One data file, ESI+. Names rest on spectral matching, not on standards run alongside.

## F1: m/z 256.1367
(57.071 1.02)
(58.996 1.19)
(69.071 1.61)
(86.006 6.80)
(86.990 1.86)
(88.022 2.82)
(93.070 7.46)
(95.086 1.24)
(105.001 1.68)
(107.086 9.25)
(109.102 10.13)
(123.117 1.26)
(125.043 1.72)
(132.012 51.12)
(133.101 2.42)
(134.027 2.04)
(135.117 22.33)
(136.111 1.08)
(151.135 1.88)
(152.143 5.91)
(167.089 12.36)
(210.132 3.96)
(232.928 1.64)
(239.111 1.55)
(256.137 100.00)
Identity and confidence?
Likely formula C13H21NO2S ([M+H]+, ion C13H22NO2S+). Retention time: 3.8 min.
Assigned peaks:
  m/z 86.006 C3H4NS+
  m/z 88.022 C3H6NS+
  m/z 93.070 C7H9+
  m/z 107.086 C8H11+
  m/z 109.102 C8H13+
  m/z 132.012 C4H6NO2S+
  m/z 133.101 C10H13+
  m/z 135.117 C10H15+
  m/z 152.143 C10H18N+
  m/z 167.089 C10H15S+ (loss of C3H7NO2)
  m/z 210.132 C12H20NS+ (loss of CH2O2)
  m/z 256.137 C13H22NO2S+ (precursor)
Chance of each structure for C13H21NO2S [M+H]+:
  CC(C)=CCCC(C)=CC1NC(C(=O)O)CS1 (in silico) 0.16
  CC1=CCC(CC2NC(C(=O)O)CS2)C1(C)C 0.04
  CC1=CCCC(C)(C)C1C1NC(C(=O)O)CS1 (in silico) 0.03
  other 0.77

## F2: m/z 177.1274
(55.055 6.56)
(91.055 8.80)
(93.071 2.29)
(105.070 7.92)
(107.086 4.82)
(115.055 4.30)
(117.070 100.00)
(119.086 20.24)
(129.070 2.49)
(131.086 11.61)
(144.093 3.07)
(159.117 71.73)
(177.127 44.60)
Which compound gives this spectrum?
Composition C12H17O+; not identified further. Retention time: 3.9 min.
Assigned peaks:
  m/z 55.055 C4H7+
  m/z 91.055 C7H7+ (loss of C5H10O)
  m/z 105.070 C8H9+ (loss of C4H8O)
  m/z 107.086 C8H11+ (loss of C4H6O)
  m/z 115.055 C9H7+ (loss of C3H10O)
  m/z 117.070 C9H9+ (loss of C3H8O)
  m/z 119.086 C9H11+ (loss of C3H6O)
  m/z 131.086 C10H11+ (loss of C2H6O)
  m/z 159.117 C12H15+ (loss of H2O)
  m/z 177.127 C12H17O+ (precursor)

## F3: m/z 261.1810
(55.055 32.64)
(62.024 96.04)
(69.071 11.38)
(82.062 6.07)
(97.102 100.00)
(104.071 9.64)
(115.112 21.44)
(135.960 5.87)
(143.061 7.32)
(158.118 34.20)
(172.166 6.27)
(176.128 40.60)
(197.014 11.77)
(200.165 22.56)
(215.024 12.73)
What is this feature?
[M+H]+, C12H24N2O4, CCCC(C)(COC(N)=O)COC(=O)NC(C)C, Carisoprodol [level 2]. Retention time: 4.4 min.
Assigned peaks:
  m/z 55.055 C4H7+
  m/z 62.024 CH4NO2+
  m/z 69.071 C5H9+
  m/z 97.102 C7H13+
  m/z 104.071 C4H10NO2+ (piece *OC(=O)NC(C)C)
  m/z 115.112 C7H15O+
  m/z 158.118 C8H16NO2+ (piece *CC(C)(CCC)COC(N)=O)
  m/z 176.128 C8H18NO3+ (piece *OCC(C)(CCC)COC(N)=O)
  m/z 200.165 C11H22NO2+ (piece *CC(C)(CCC)COC(=O)NC(C)C)

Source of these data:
Species: Homo sapiens
Acquired on: Q Exactive
Sample metadata: method: C18 reverse phase, positive mode, Q Exactive; extract: methanol-water (4:1); material: blood plasma; clinical group: healthy
Study: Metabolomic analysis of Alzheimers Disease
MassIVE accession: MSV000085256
